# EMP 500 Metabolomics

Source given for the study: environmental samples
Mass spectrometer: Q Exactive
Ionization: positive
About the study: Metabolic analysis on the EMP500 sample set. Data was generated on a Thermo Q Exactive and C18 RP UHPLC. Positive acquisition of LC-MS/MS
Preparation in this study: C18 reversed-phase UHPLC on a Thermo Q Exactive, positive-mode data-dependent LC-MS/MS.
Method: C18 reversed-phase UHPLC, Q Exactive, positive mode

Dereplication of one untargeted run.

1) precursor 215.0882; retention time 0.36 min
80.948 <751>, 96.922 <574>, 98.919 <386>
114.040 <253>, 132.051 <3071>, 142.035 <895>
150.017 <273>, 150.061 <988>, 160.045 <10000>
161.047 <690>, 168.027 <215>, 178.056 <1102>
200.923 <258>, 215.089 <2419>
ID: Unassigned.

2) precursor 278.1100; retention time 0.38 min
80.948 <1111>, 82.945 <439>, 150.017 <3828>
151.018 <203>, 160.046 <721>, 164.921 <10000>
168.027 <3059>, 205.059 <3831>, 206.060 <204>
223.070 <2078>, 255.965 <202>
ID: Not annotated.

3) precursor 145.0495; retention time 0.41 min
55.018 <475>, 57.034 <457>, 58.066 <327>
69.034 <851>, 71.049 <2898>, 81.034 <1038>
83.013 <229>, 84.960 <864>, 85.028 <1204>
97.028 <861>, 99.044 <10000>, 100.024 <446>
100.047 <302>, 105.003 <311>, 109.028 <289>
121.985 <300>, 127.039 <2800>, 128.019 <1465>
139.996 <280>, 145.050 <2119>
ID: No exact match. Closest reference: Monomethyl glutaric acid, COC(=O)CCCC(=O)O ([M+H-H2O]+ 129.0546), shifted by +15.9949 (+O). That gives C6H9O4+. The scaffold is a hypothesis.
Peak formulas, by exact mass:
- 55.018: C3H3O+
- 57.034: C3H5O+
- 69.034: C4H5O+
- 71.049: C4H7O+
- 81.034: C5H5O+
- 85.028: C4H5O2+
- 97.028: C5H5O2+
- 99.044: C5H7O2+
- 127.039: C6H7O3+
- 145.050: C6H9O4+ (precursor)

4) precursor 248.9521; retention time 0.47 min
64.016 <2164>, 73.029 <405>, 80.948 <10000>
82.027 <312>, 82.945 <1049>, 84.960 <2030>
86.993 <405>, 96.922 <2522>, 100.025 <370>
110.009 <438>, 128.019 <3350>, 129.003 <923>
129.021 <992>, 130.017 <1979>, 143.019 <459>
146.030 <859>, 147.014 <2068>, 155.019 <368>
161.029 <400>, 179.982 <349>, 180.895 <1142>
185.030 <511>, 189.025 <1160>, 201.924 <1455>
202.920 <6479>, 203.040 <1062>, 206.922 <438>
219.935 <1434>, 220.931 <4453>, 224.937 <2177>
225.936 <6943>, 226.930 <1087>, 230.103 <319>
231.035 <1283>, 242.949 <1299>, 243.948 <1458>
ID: No annotation.

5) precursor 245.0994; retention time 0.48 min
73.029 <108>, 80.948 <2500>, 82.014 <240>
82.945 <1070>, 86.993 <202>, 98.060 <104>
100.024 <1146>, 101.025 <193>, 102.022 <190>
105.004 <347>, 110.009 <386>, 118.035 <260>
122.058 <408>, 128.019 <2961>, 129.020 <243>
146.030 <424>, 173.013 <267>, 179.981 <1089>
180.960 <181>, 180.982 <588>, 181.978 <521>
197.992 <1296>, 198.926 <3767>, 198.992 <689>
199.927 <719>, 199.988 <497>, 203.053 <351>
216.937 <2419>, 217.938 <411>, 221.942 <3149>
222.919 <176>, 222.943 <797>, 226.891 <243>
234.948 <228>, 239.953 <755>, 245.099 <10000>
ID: Unassigned.

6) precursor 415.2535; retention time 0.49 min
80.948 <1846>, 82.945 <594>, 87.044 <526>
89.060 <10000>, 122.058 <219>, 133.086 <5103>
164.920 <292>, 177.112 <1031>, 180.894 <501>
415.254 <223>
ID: Tentative: Nonaethylene glycol (C18H38O10, [M+H]+), OCCOCCOCCOCCOCCOCCOCCOCCOCCO, or a close isomer.
Peak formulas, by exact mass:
- 87.044: C4H7O2+
- 89.060: C4H9O2+
- 415.254: C18H39O10+ (precursor)

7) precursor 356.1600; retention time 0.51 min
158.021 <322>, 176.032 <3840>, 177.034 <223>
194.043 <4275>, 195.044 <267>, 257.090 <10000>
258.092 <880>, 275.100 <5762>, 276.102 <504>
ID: Unknown.

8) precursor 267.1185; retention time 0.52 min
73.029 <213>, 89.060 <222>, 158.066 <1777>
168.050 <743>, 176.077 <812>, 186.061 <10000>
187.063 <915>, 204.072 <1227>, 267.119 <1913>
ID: Not annotated.

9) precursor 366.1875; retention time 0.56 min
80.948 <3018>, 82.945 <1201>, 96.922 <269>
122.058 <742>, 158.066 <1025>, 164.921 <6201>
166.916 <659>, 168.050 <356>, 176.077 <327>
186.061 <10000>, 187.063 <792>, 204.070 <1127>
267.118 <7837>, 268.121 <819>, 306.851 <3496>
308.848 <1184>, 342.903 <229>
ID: No annotation.

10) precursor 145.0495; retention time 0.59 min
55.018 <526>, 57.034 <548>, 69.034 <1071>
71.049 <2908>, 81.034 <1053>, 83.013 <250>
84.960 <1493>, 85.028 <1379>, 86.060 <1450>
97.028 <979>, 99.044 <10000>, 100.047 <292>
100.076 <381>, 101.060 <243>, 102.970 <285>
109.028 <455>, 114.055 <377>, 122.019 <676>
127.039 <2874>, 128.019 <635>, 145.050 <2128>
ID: Ion formula C6H9O4+; adduct and structure open.
Peak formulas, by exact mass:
- 55.018: C3H3O+
- 57.034: C3H5O+
- 69.034: C4H5O+
- 71.049: C4H7O+
- 81.034: C5H5O+
- 85.028: C4H5O2+
- 97.028: C5H5O2+
- 99.044: C5H7O2+
- 109.028: C6H5O2+
- 127.039: C6H7O3+
- 145.050: C6H9O4+ (precursor)

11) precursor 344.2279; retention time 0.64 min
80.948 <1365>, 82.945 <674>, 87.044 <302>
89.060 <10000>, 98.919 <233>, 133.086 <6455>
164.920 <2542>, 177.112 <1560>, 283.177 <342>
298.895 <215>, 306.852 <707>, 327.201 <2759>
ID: heptaethylene glycol, OCCOCCOCCOCCOCCOCCOCCO; C14H30O8, [M+NH4]+. No standard was run.
Peak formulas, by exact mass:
- 89.060: C4H9O2+ (piece *CCOCCO)
- 327.201: C14H31O8+
Structure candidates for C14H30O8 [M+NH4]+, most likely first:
- 0.93 heptaethylene glycol, OCCOCCOCCOCCOCCOCCOCCO
- 0.07 none of these

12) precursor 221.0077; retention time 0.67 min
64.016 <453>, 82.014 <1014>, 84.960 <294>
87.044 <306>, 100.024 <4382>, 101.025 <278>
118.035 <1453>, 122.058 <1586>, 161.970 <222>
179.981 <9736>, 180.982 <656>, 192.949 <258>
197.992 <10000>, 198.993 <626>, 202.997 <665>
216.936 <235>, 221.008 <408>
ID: No confident match or formula.

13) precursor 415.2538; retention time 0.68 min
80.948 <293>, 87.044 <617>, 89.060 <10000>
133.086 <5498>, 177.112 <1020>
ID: C18H38O10, [M+H]+: Nonaethylene glycol or an isomer (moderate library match). OCCOCCOCCOCCOCCOCCOCCOCCOCCO.
Peak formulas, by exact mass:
- 87.044: C4H7O2+
- 89.060: C4H9O2+

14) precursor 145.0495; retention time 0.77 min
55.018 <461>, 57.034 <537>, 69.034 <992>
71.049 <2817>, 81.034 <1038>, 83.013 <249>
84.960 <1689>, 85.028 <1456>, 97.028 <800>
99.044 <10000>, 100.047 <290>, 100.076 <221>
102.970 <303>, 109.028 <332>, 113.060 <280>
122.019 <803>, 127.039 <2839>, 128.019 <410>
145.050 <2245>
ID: Level 3: related to the [M+H-H2O]+ ion of Monomethyl glutaric acid, COC(=O)CCCC(=O)O, with +O (+15.9949 Da). That gives C6H9O4+. The scaffold is a hypothesis.
Peak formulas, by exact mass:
- 55.018: C3H3O+
- 57.034: C3H5O+
- 69.034: C4H5O+
- 71.049: C4H7O+
- 81.034: C5H5O+
- 85.028: C4H5O2+
- 97.028: C5H5O2+
- 99.044: C5H7O2+
- 127.039: C6H7O3+
- 145.050: C6H9O4+ (precursor)

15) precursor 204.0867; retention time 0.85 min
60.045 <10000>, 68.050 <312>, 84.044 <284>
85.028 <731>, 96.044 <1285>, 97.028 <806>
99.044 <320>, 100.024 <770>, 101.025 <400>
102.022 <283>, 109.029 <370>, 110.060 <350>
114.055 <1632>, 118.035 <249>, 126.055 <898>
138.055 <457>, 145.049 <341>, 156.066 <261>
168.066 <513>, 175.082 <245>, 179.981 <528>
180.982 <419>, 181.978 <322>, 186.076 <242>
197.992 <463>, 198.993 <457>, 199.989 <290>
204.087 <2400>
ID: Ion formula C8H14NO5+; adduct and structure open.
Peak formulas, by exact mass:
- 60.045: C2H6NO+
- 85.028: C4H5O2+
- 96.044: C5H6NO+
- 97.028: C5H5O2+
- 114.055: C5H8NO2+
- 126.055: C6H8NO2+
- 138.055: C7H8NO2+
- 168.066: C8H10NO3+
- 204.087: C8H14NO5+ (precursor)

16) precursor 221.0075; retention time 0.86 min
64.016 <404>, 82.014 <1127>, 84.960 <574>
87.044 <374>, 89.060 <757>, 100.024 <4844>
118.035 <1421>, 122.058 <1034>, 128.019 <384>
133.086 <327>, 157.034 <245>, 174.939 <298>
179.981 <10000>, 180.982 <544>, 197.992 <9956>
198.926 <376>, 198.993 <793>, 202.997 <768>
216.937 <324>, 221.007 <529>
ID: Unassigned.

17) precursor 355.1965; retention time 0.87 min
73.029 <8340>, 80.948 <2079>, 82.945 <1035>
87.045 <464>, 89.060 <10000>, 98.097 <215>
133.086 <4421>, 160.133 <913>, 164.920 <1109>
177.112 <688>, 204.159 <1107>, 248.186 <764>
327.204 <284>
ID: Ion C15H31O9+, likely [M+H]+ of C15H30O9; structure open.
Peak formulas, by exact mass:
- 73.029: C3H5O2+
- 87.045: C4H7O2+
- 89.060: C4H9O2+
Structure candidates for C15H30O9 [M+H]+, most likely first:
- 0.22 O=COCCOCCOCCOCCOCCOCCOCCO (in silico)
- 0.78 none of these

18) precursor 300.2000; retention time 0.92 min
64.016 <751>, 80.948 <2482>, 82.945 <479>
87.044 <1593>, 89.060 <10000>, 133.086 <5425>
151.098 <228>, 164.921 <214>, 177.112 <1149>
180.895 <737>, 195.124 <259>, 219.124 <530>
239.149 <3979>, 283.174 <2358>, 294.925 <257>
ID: Hexaethylene glycol, OCCOCCOCCOCCOCCOCCO; C12H26O7, [M+NH4]+. No standard was run. Likely class: Organooxygen compounds.
Peak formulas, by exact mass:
- 87.044: C4H7O2+
- 89.060: C4H9O2+ (piece *CCOCCO)
- 239.149: C10H23O6+ (piece *OCCOCCOCCOCCOCCO)
- 283.174: C12H27O7+
Structure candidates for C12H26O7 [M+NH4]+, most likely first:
- 0.91 Hexaethylene glycol, OCCOCCOCCOCCOCCOCCO
- 0.09 none of these
